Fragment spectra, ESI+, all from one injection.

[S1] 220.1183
188.0919 [15](C8H14NO4+ (CH4O lost)) 170.0813 [100](C8H12NO3+ (CH6O2 lost)) 156.0657 [5](C7H10NO3+ (C2H8O2 lost)) 152.0708 [10](C8H10NO2+ (CH8O3 lost)) 128.0707 [54](C6H10NO2+ (C3H8O3 lost))
126.0551 [26](C6H8NO2+ (C3H10O3 lost)) 114.0550 [4] 113.0597 [8](C6H9O2+ (C3H9NO3 lost)) 111.0441 [48](C6H7O2+ (C3H11NO3 lost)) 110.0602 [15](C6H8NO+ (C3H10O4 lost))
100.0759 [3] 98.0601 [6](C5H8NO+ (C4H10O4 lost)) 86.0602 [5](C4H8NO+ (C5H10O4 lost)) 84.0446 [23](C4H6NO+ (C5H12O4 lost)) 83.0494 [25](C5H7O+ (C4H11NO4 lost))
82.0653 [8](C5H8N+ (C4H10O5 lost))
What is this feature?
Ion formula C9H18NO5+; adduct and structure open. Observed at 102 s.

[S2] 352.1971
335.1242 [14] 320.1705 [30](C14H26NO7+ (CH4O lost)) 188.0919 [12](C8H14NO4+ (C7H16O4 lost)) 174.1127 [100](C8H16NO3+ (C7H14O5 lost)) 170.0816 [12](C8H12NO3+ (C7H18O5 lost))
160.0971 [69](C7H14NO3+ (C8H16O5 lost)) 144.1022 [13](C7H14NO2+) 142.0866 [25](C7H12NO2+) 132.1019 [20](C6H14NO2+) 129.0547 [11](C6H9O3+)
126.0550 [10](C6H8NO2+) 124.0758 [10](C7H10NO+) 118.0865 [19](C5H12NO2+) 116.0705 [12](C5H10NO2+) 115.0391 [11](C5H7O3+)
112.0759 [14](C6H10NO+) 111.0440 [20](C6H7O2+) 110.0602 [11](C6H8NO+) 101.0596 [20](C5H9O2+) 100.0758 [37](C5H10NO+)
99.0440 [10](C5H7O2+) 98.0602 [41](C5H8NO+) 97.0284 [13](C5H5O2+) 88.0757 [26](C4H10NO+) 87.0443 [11](C4H7O2+)
85.0286 [15](C4H5O2+) 84.0445 [13](C4H6NO+) 83.0493 [20](C5H7O+)
What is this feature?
Likely formula C15H29NO8 ([M+H]+, ion C15H30NO8+). Observed at 92 s.

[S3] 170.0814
170.0813 [31](C8H12NO3+ precursor) 156.0657 [11](C7H10NO3+ (CH2 lost)) 152.1434 [4] 152.1073 [3] 152.0705 [18](C8H10NO2+ (H2O lost))
146.9618 [5] 142.0867 [3] 138.0916 [9] 138.0550 [31](C7H8NO2+ (CH4O lost)) 128.9506 [6]
128.0706 [100](C6H10NO2+ (C2H2O lost)) 128.0344 [5](C5H6NO3+ (C3H6 lost)) 126.0551 [19](C6H8NO2+ (C2H4O lost)) 125.0598 [5](C7H9O2+ (CH3NO lost)) 124.0756 [9](C7H10NO+ (CH2O2 lost))
112.0757 [3] 111.0441 [76](C6H7O2+ (C2H5NO lost)) 110.0965 [4] 110.0602 [45](C6H8NO+ (C2H4O2 lost)) 100.0757 [10](C5H10NO+ (C3H2O2 lost))
98.0601 [19](C5H8NO+ (C3H4O2 lost)) 96.0808 [3] 86.0602 [17](C4H8NO+ (C4H4O2 lost)) 84.0808 [4] 84.0446 [80](C4H6NO+ (C4H6O2 lost))
83.0493 [91](C5H7O+ (C3H5NO2 lost)) 82.0653 [32](C5H8N+ (C3H4O3 lost))
Annotation?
Ion formula C8H12NO3+; adduct and structure open. Possibly formed in the source. Observed at 107 s.

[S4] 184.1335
184.1333 [100](C10H18NO2+ precursor) 166.1227 [2] 166.0862 [3] 166.0497 [5] 152.1072 [87](C9H14NO+ (CH4O lost))
152.0716 [4] 142.0864 [14](C7H12NO2+ (C3H6 lost)) 142.0500 [9] 139.0755 [2] 138.1276 [3]
138.0911 [3] 125.0599 [7](C7H9O2+ (C3H9N lost)) 124.1122 [10](C8H14N+ (C2H4O2 lost)) 124.0758 [10](C7H10NO+ (C3H8O lost)) 124.0395 [2]
112.0757 [2] 110.0966 [10](C7H12N+ (C3H6O2 lost)) 110.0602 [11](C6H8NO+ (C4H10O lost)) 102.0913 [2] 98.0966 [2]
98.0602 [2] 97.0649 [2] 84.0810 [2] 82.0653 [3]
What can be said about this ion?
Ion formula C10H18NO2+; adduct and structure open. Observed at 114 s.

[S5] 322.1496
305.1134 [4] 304.1582 [4] 304.1232 [6] 290.1599 [10] 290.1235 [13](C12H20NO7+ (CH4O lost))
272.1491 [3] 272.1127 [8](C12H18NO6+ (CH6O2 lost)) 212.0920 [3] 195.0659 [6](C10H11O4+ (C3H13NO4 lost)) 194.0816 [4](C10H12NO3+ (C3H12O5 lost))
186.0763 [21](C8H12NO4+ (C5H12O4 lost)) 180.0660 [4] 168.0658 [24](C8H10NO3+ (C5H14O5 lost)) 152.0709 [4](C8H10NO2+ (C5H14O6 lost)) 144.0657 [21](C6H10NO3+ (C7H14O5 lost))
138.0551 [100](C7H8NO2+ (C6H16O6 lost)) 135.0442 [8](C8H7O2+ (C5H17NO6 lost)) 130.0867 [3] 128.0707 [4](C6H10NO2+ (C7H14O6 lost)) 126.0551 [22](C6H8NO2+ (C7H16O6 lost))
125.0597 [3] 111.0442 [4] 110.0601 [4] 98.0601 [8](C5H8NO+) 97.0285 [3]
96.0444 [4](C5H6NO+) 84.0447 [6](C4H6NO+) 83.0495 [4]
What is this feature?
Likely formula C13H23NO8 ([M+H]+, ion C13H24NO8+). Likely class: Organooxygen compounds. Observed at 114 s.

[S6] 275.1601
257.1512 [4] 257.1281 [2] 233.1500 [18](C10H21N2O4+ (C2H2O lost)) 225.1239 [3] 215.1400 [13](C10H19N2O3+ (C2H4O2 lost))
201.1243 [8](C9H17N2O3+ (C3H6O2 lost)) 183.1133 [8](C9H15N2O2+ (C3H8O3 lost)) 181.0974 [47](C9H13N2O2+ (C3H10O3 lost)) 163.0868 [27](C9H11N2O+ (C3H12O4 lost)) 157.0993 [3]
154.0865 [23](C8H12NO2+ (C4H11NO3 lost)) 140.0706 [5](C7H10NO2+ (C5H13NO3 lost)) 139.0867 [100](C7H11N2O+ (C5H12O4 lost)) 113.0600 [3] 112.0760 [3]
95.0491 [3] 83.0493 [3]
Best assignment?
Ion formula C12H23N2O5+; adduct and structure open. Observed at 113 s.

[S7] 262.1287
244.1362 [13] 230.1023 [33](C10H16NO5+ (CH4O lost)) 220.1180 [32](C9H18NO5+ (C2H2O lost)) 212.0919 [25](C10H14NO4+ (CH6O2 lost)) 188.0922 [22](C8H14NO4+ (C3H6O2 lost))
188.0555 [14](C7H10NO5+ (C4H10O lost)) 172.0981 [8] 170.0811 [17](C8H12NO3+ (C3H8O3 lost)) 168.0658 [45](C8H10NO3+ (C3H10O3 lost)) 157.0863 [10](C8H13O3+ (C3H7NO3 lost))
153.0551 [15](C8H9O3+ (C3H11NO3 lost)) 152.0706 [23](C8H10NO2+ (C3H10O4 lost)) 150.0547 [12](C8H8NO2+ (C3H12O4 lost)) 144.0658 [8](C6H10NO3+ (C5H10O3 lost)) 143.0340 [13](C6H7O4+ (C5H13NO2 lost))
142.0501 [18](C6H8NO3+ (C5H12O3 lost)) 138.0552 [16](C7H8NO2+ (C4H12O4 lost)) 130.0867 [25](C6H12NO2+ (C5H8O4 lost)) 128.0707 [9](C6H10NO2+ (C5H10O4 lost)) 126.0551 [100](C6H8NO2+ (C5H12O4 lost))
125.0597 [9](C7H9O2+ (C4H11NO4 lost)) 111.0441 [8](C6H7O2+ (C5H13NO4 lost)) 110.0604 [10](C6H8NO+ (C5H12O5 lost)) 102.0550 [9](C4H8NO2+ (C7H12O4 lost)) 98.0601 [14](C5H8NO+ (C6H12O5 lost))
88.0394 [19](C3H6NO2+ (C8H14O4 lost)) 86.0600 [10](C4H8NO+ (C7H12O5 lost)) 84.0446 [12](C4H6NO+ (C7H14O5 lost))
Best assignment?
Ion formula C11H20NO6+; adduct and structure open. Observed at 112 s.

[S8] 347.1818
347.1805 [99](C15H27N2O7+ precursor) 329.1738 [4] 315.1544 [100](C14H23N2O6+ (CH4O lost)) 315.0700 [14] 297.1442 [25](C14H21N2O5+ (CH6O2 lost))
283.1294 [12](C13H19N2O5+ (C2H8O2 lost)) 265.1184 [35](C13H17N2O4+ (C2H10O3 lost)) 247.1083 [8](C13H15N2O3+ (C2H12O4 lost)) 231.1344 [11](C10H19N2O4+ (C5H8O3 lost)) 187.1084 [10](C8H15N2O3+ (C7H12O4 lost))
157.0972 [14](C7H13N2O2+ (C8H14O5 lost)) 142.0861 [22](C7H12NO2+) 129.0549 [16](C6H9O3+) 129.0185 [16](C5H5O4+) 128.0707 [26](C6H10NO2+)
127.0865 [8](C6H11N2O+) 124.0754 [4](C7H10NO+) 123.0440 [5](C7H7O2+) 112.0756 [15](C6H10NO+) 111.0440 [23](C6H7O2+)
110.0600 [10](C6H8NO+) 109.0760 [11](C6H9N2+) 99.0806 [7](C6H11O+) 97.0760 [14](C5H9N2+) 95.0492 [9](C6H7O+)
85.0286 [12](C4H5O2+) 84.0809 [9](C5H10N+) 83.0494 [30](C5H7O+)
Annotation?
Likely formula C15H26N2O7 ([M+H]+, ion C15H27N2O7+). Observed at 101 s.

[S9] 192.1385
192.1385 [100](C12H18NO+ precursor) 177.1150 [1] 174.1278 [1](C12H16N+ (H2O lost)) 174.0915 [2] 160.0971 [1]
157.0860 [1] 146.0965 [1](C10H12N+ (C2H6O lost)) 146.0600 [1] 133.0645 [1](C9H9O+ (C3H9N lost)) 119.0493 [18](C8H7O+ (C4H11N lost))
105.0696 [1] 100.0758 [1](C5H10NO+ (C7H8 lost)) 100.0475 [1] 99.0804 [1](C6H11O+ (C6H7N lost)) 99.0441 [1]
97.0649 [1](C6H9O+ (C6H9N lost)) 91.0544 [1](C7H7+ (C5H11NO lost)) 89.0598 [1]
What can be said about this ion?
Ion formula C12H18NO+; adduct and structure open. Observed at 112 s.

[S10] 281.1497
281.1496 [100](C14H21N2O4+ precursor) 264.1230 [1](C14H18NO4+ (NH3 lost)) 264.0859 [1] 263.1393 [27](C14H19N2O3+ (H2O lost)) 263.1026 [4]
245.1288 [25](C14H17N2O2+ (2 H2O lost)) 237.1235 [1] 235.1063 [1] 221.1300 [1] 219.1503 [1]
219.1129 [1](C12H15N2O2+ (C2H6O2 lost)) 218.0816 [1] 204.0858 [1] 192.1010 [1] 183.0651 [1]
153.0544 [1](C8H9O3+ (C6H12N2O lost)) 147.0808 [1] 139.0392 [1] 135.0803 [1] 131.0851 [1]
127.0391 [4](C6H7O3+ (C8H14N2O lost)) 123.0795 [4] 122.0714 [1] 119.0854 [1] 111.0441 [1]
107.0852 [1](C8H11+ (C6H10N2O4 lost)) 85.0283 [1] 79.0544 [1]
What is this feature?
Ion formula C14H21N2O4+; adduct and structure open. Observed at 109 s.

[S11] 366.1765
349.1402 [8] 348.1098 [9] 334.1488 [15](C14H24NO8+ (CH4O lost)) 302.1248 [17](C13H20NO7+ (C2H8O2 lost)) 239.0542 [11]
196.0607 [8](C9H10NO4+ (C6H18O5 lost)) 188.1279 [22](C9H18NO3+ (C6H10O6 lost)) 188.0919 [37](C8H14NO4+ (C7H14O5 lost)) 180.0656 [8](C9H10NO3+ (C6H18O6 lost)) 179.0341 [38](C9H7O4+ (C6H21NO5 lost))
174.1128 [14](C8H16NO3+ (C7H12O6 lost)) 170.0814 [100](C8H12NO3+ (C7H16O6 lost)) 168.0657 [8](C8H10NO3+ (C7H18O6 lost)) 152.0710 [12](C8H10NO2+) 138.0552 [10](C7H8NO2+)
132.1022 [10](C6H14NO2+) 128.0707 [52](C6H10NO2+) 126.0553 [22](C6H8NO2+) 113.0599 [14](C6H9O2+) 111.0442 [37](C6H7O2+)
110.0602 [13](C6H8NO+) 100.0756 [8](C5H10NO+) 99.0444 [10](C5H7O2+) 98.0602 [11](C5H8NO+) 88.0759 [13](C4H10NO+)
84.0446 [8](C4H6NO+) 83.0494 [20](C5H7O+) 82.0653 [9](C5H8N+)
Identity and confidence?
Likely formula C15H27NO9 ([M+H]+, ion C15H28NO9+). Observed at 117 s.

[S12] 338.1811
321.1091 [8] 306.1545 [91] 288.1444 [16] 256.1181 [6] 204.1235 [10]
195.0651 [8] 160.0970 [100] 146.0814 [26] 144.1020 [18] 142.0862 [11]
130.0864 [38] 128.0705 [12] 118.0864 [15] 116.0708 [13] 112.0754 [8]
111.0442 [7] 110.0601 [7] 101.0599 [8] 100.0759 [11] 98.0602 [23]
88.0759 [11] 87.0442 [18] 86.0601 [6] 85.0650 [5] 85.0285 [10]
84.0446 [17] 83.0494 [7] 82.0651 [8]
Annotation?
Not annotated. Observed at 91 s.

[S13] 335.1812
335.1819 [100](C14H27N2O7+ precursor) 317.1734 [11] 317.1442 [11] 317.1123 [16] 303.1552 [54](C13H23N2O6+ (CH4O lost))
285.1451 [32](C13H21N2O5+ (CH6O2 lost)) 285.1099 [10] 276.1442 [10](C12H22NO6+ (C2H5NO lost)) 267.0985 [11] 226.1079 [10](C11H16NO4+ (C3H11NO3 lost))
209.0816 [11](C11H13O4+ (C3H14N2O3 lost)) 208.0974 [11](C11H14NO3+ (C3H13NO4 lost)) 202.1077 [13](C9H16NO4+ (C5H11NO3 lost)) 193.0609 [12] 167.0700 [18](C9H11O3+ (C5H16N2O4 lost))
160.0968 [30](C7H14NO3+ (C7H13NO4 lost)) 152.0711 [11](C8H10NO2+ (C6H17NO5 lost)) 149.0596 [11](C9H9O2+ (C5H18N2O5 lost)) 138.0550 [17](C7H8NO2+ (C7H19NO5 lost)) 135.0439 [12](C8H7O2+)
134.0602 [11](C8H8NO+) 128.0706 [19](C6H10NO2+) 126.0552 [11](C6H8NO2+) 125.0601 [13](C7H9O2+) 110.0601 [19](C6H8NO+)
102.0551 [25](C4H8NO2+) 98.0602 [14](C5H8NO+) 84.0445 [34](C4H6NO+)
Annotation?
Ion formula probably C14H27N2O7+. Another ion of the same compound would help confirm this. Observed at 102 s.

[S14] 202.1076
202.1073 [52](C9H16NO4+ precursor) 184.0969 [11](C9H14NO3+ (H2O lost)) 184.0284 [7] 170.0814 [10](C8H12NO3+ (CH4O lost)) 152.0708 [22](C8H10NO2+ (CH6O2 lost))
143.0703 [8](C7H11O3+ (C2H5NO lost)) 142.0864 [55](C7H12NO2+ (C2H4O2 lost)) 142.0501 [6](C6H8NO3+ (C3H8O lost)) 140.0708 [11](C7H10NO2+ (C2H6O2 lost)) 128.0706 [13](C6H10NO2+ (C3H6O2 lost))
126.0551 [37](C6H8NO2+ (C3H8O2 lost)) 125.0598 [29](C7H9O2+ (C2H7NO2 lost)) 124.0757 [13](C7H10NO+ (C2H6O3 lost)) 112.0755 [5](C6H10NO+ (C3H6O3 lost)) 111.0442 [15](C6H7O2+ (C3H9NO2 lost))
110.0602 [23](C6H8NO+ (C3H8O3 lost)) 100.0758 [16](C5H10NO+ (C4H6O3 lost)) 99.0442 [40](C5H7O2+ (C4H9NO2 lost)) 98.0600 [15](C5H8NO+ (C4H8O3 lost)) 97.0648 [21](C6H9O+ (C3H7NO3 lost))
96.0445 [6](C5H6NO+ (C4H10O3 lost)) 86.0604 [6](C4H8NO+ (C5H8O3 lost)) 85.0286 [15](C4H5O2+ (C5H11NO2 lost)) 84.9599 [23] 84.0446 [100](C4H6NO+ (C5H10O3 lost))
83.0493 [17](C5H7O+ (C4H9NO3 lost)) 82.0654 [7](C5H8N+ (C4H8O4 lost)) 75.0444 [66](C3H7O2+ (C6H9NO2 lost))
Annotation?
Ion formula C9H16NO4+; adduct and structure open. Observed at 97 s.

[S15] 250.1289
232.1358 [10] 232.0999 [10] 218.1024 [40](C9H16NO5+ (CH4O lost)) 200.0919 [50](C9H14NO4+ (CH6O2 lost)) 182.0813 [50](C9H12NO3+ (CH8O3 lost))
182.0457 [7] 168.0657 [11](C8H10NO3+ (C2H10O3 lost)) 158.0814 [39](C7H12NO3+ (C3H8O3 lost)) 154.0498 [9](C7H8NO3+ (C3H12O3 lost)) 144.0659 [6](C6H10NO3+ (C4H10O3 lost))
141.0548 [20](C7H9O3+ (C3H11NO3 lost)) 140.0707 [37](C7H10NO2+ (C3H10O4 lost)) 138.0551 [18](C7H8NO2+ (C3H12O4 lost)) 132.0656 [5](C5H10NO3+ (C5H10O3 lost)) 130.0864 [5](C6H12NO2+ (C4H8O4 lost))
128.0709 [7](C6H10NO2+ (C4H10O4 lost)) 126.0551 [100](C6H8NO2+ (C4H12O4 lost)) 114.0549 [7](C5H8NO2+ (C5H12O4 lost)) 113.0596 [11](C6H9O2+ (C4H11NO4 lost)) 112.0759 [6](C6H10NO+ (C4H10O5 lost))
111.0440 [14](C6H7O2+ (C4H13NO4 lost)) 110.0602 [6](C6H8NO+ (C4H12O5 lost)) 109.0285 [10](C6H5O2+ (C4H15NO4 lost)) 108.0445 [14](C6H6NO+ (C4H14O5 lost)) 98.0601 [24](C5H8NO+ (C5H12O5 lost))
96.0445 [6](C5H6NO+ (C5H14O5 lost)) 86.0602 [7](C4H8NO+ (C6H12O5 lost)) 84.0446 [38](C4H6NO+ (C6H14O5 lost))
Which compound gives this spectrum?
Likely formula C10H19NO6 ([M+H]+, ion C10H20NO6+). Likely class: Organooxygen compounds. Observed at 91 s.

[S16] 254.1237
205.0708 [10](C8H13O6+ (CH7NO lost)) 187.0602 [8](C8H11O5+ (CH9NO2 lost)) 173.0446 [6](C7H9O5+ (C2H11NO2 lost)) 169.0497 [26](C8H9O4+ (CH11NO3 lost)) 157.0495 [2]
155.0340 [27](C7H7O4+ (C2H13NO3 lost)) 145.0498 [4](C6H9O4+ (C3H11NO3 lost)) 141.0547 [3] 127.0391 [100](C6H7O3+ (C3H13NO4 lost)) 117.0547 [2]
115.0390 [3] 113.0233 [3] 111.0441 [4](C6H7O2+ (C3H13NO5 lost)) 99.0441 [8](C5H7O2+ (C4H13NO5 lost)) 97.0285 [5](C5H5O2+ (C4H15NO5 lost))
95.0128 [5](C5H3O2+ (C4H17NO5 lost)) 87.0442 [8](C4H7O2+ (C5H13NO5 lost)) 85.0286 [7](C4H5O2+ (C5H15NO5 lost))
Identity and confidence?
Likely formula C9H16O7 ([M+NH4]+, ion C9H20NO7+). Observed at 94 s.

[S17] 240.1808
222.1488 [3] 195.1229 [100](C8H19O5+ (C2H7N lost)) 191.0915 [6] 177.1124 [7](C8H17O4+ (C2H9NO lost)) 173.0811 [10]
159.0654 [14] 155.0704 [6] 151.0966 [5](C6H15O4+ (C4H11NO lost)) 141.0547 [5] 133.0861 [30]
129.0549 [2] 127.0754 [4](C7H11O2+ (C3H15NO3 lost)) 127.0391 [8] 113.0598 [5](C6H9O2+ (C4H17NO3 lost)) 111.0442 [4]
107.0704 [4](C4H11O3+ (C6H15NO2 lost)) 99.0441 [9](C5H7O2+ (C5H19NO3 lost)) 97.0285 [3] 95.0492 [4] 89.0598 [51](C4H9O2+ (C6H17NO3 lost))
87.0442 [6](C4H7O2+ (C6H19NO3 lost)) 85.0285 [4](C4H5O2+ (C6H21NO3 lost)) 83.0494 [3] 81.0338 [4](C5H5O+ (C5H21NO4 lost))
Identity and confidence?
Likely formula C10H22O5 ([M+NH4]+, ion C10H26NO5+). Observed at 107 s.

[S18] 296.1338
279.2521 [4] 279.1334 [5] 278.1750 [5] 278.1433 [3] 278.1041 [9]
247.0812 [15](C10H15O7+ (CH7NO lost)) 232.0973 [4] 229.0713 [16](C10H13O6+ (CH9NO2 lost)) 219.0866 [31](C9H15O6+ (C2H7NO2 lost)) 211.0970 [6]
211.0604 [4] 187.0603 [100](C8H11O5+ (C3H11NO3 lost)) 169.0499 [11](C8H9O4+ (C3H13NO4 lost)) 145.0497 [8](C6H9O4+ (C5H13NO4 lost)) 141.0548 [9](C7H9O3+ (C4H13NO5 lost))
138.0982 [4] 136.0619 [5] 129.0546 [7](C6H9O3+ (C5H13NO5 lost)) 127.0390 [70](C6H7O3+ (C5H15NO5 lost)) 117.0548 [4](C5H9O3+ (C6H13NO5 lost))
111.0443 [3] 109.0285 [18](C6H5O2+ (C5H17NO6 lost)) 103.0390 [15](C4H7O3+ (C7H15NO5 lost)) 99.0440 [19](C5H7O2+ (C6H15NO6 lost)) 97.0285 [71](C5H5O2+ (C6H17NO6 lost))
95.0493 [3] 85.0286 [9](C4H5O2+) 81.0338 [13](C5H5O+)
What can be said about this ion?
Likely formula C11H18O8 ([M+NH4]+, ion C11H22NO8+). Observed at 113 s.

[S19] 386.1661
369.1232 [4] 351.1093 [4] 333.0981 [3] 305.1013 [3] 301.0922 [3]
283.0818 [3] 191.0552 [13](C7H11O6+ (C7H17NO5 lost)) 173.0447 [37](C7H9O5+) 169.0499 [4](C8H9O4+) 159.0657 [5](C7H11O4+)
159.0291 [6](C6H7O5+) 155.0341 [100](C7H7O4+) 145.0497 [6](C6H9O4+) 141.0183 [3] 131.0343 [9](C5H7O4+)
129.0546 [5](C6H9O3+) 127.0392 [12](C6H7O3+) 123.0076 [3] 117.0547 [4](C5H9O3+) 113.0234 [16](C5H5O3+)
111.0442 [13](C6H7O2+) 99.0443 [10](C5H7O2+) 97.0286 [4](C5H5O2+) 95.0127 [4] 87.0443 [7](C4H7O2+)
85.0286 [22](C4H5O2+) 83.0494 [8](C5H7O+) 75.0444 [3]
Which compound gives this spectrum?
Likely formula C14H24O11 ([M+NH4]+, ion C14H28NO11+). Observed at 101 s.

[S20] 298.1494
280.1556 [8] 280.1212 [7] 249.0970 [59](C10H17O7+ (CH7NO lost)) 231.0867 [60](C10H15O6+ (CH9NO2 lost)) 217.0709 [58](C9H13O6+ (C2H11NO2 lost))
213.0760 [89](C10H13O5+ (CH11NO3 lost)) 199.0604 [69](C9H11O5+ (C2H13NO3 lost)) 185.0453 [8](C8H9O5+ (C3H15NO3 lost)) 183.0655 [18](C9H11O4+ (C2H13NO4 lost)) 181.0496 [31](C9H9O4+ (C2H15NO4 lost))
171.0654 [58](C8H11O4+ (C3H13NO4 lost)) 169.0498 [20](C8H9O4+ (C3H15NO4 lost)) 157.0498 [16](C7H9O4+ (C4H15NO4 lost)) 155.0340 [17](C7H7O4+ (C4H17NO4 lost)) 153.0549 [26](C8H9O3+ (C3H15NO5 lost))
149.0234 [8](C8H5O3+ (C3H19NO5 lost)) 139.0391 [60](C7H7O3+ (C4H17NO5 lost)) 135.0440 [11](C8H7O2+ (C3H17NO6 lost)) 129.0550 [9](C6H9O3+ (C5H15NO5 lost)) 127.0391 [100](C6H7O3+ (C5H17NO5 lost))
125.0599 [11](C7H9O2+ (C4H15NO6 lost)) 121.0284 [14](C7H5O2+ (C4H19NO6 lost)) 111.0440 [26](C6H7O2+ (C5H17NO6 lost)) 99.0441 [13](C5H7O2+ (C6H17NO6 lost)) 97.0284 [17](C5H5O2+)
93.0337 [17](C6H5O+) 87.0443 [9](C4H7O2+) 85.0286 [8](C4H5O2+)
Annotation?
Likely formula C11H20O8 ([M+NH4]+, ion C11H24NO8+). Observed at 102 s.

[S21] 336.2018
336.2015 [58](C15H30NO7+ precursor) 304.1754 [31](C14H26NO6+ (CH4O lost)) 304.1414 [2] 176.1284 [2] 162.1127 [100](C7H16NO3+ (C8H14O4 lost))
160.0966 [3] 144.1022 [12](C7H14NO2+ (C8H16O5 lost)) 110.0600 [2] 99.0442 [4](C5H7O2+)
Identity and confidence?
Ion formula probably C15H30NO7+. Observed at 102 s.

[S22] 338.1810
321.1113 [6] 320.1196 [6] 306.1544 [100](C13H24NO7+ (CH4O lost)) 288.1436 [20](C13H22NO6+ (CH6O2 lost)) 274.1289 [8](C12H20NO6+ (C2H8O2 lost))
204.1234 [10](C9H18NO4+ (C5H10O4 lost)) 195.0651 [7] 178.0866 [5](C10H12NO2+ (C4H16O6 lost)) 160.0971 [19](C7H14NO3+ (C7H14O5 lost)) 146.0813 [25](C6H12NO3+ (C8H16O5 lost))
144.1020 [8](C7H14NO2+ (C7H14O6 lost)) 142.0865 [6](C7H12NO2+ (C7H16O6 lost)) 139.0392 [7](C7H7O3+ (C7H21NO5 lost)) 130.0864 [63](C6H12NO2+) 128.0707 [10](C6H10NO2+)
126.0917 [5](C7H12NO+) 116.0707 [6](C5H10NO2+) 112.0759 [5](C6H10NO+) 111.0441 [8](C6H7O2+) 110.0604 [6](C6H8NO+)
104.0706 [8](C4H10NO2+) 101.0601 [6](C5H9O2+) 98.0602 [17](C5H8NO+) 94.0653 [7](C6H8N+) 88.0759 [10](C4H10NO+)
87.0442 [17](C4H7O2+) 85.0285 [6](C4H5O2+) 84.0446 [17](C4H6NO+)
Which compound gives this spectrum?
Likely formula C14H27NO8 ([M+H]+, ion C14H28NO8+). Observed at 114 s.

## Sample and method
Study organism: Coral reef
Material: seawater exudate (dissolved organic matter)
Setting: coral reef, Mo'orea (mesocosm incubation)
Study: IIN - Coral Reef Metabolites Moorea
MassIVE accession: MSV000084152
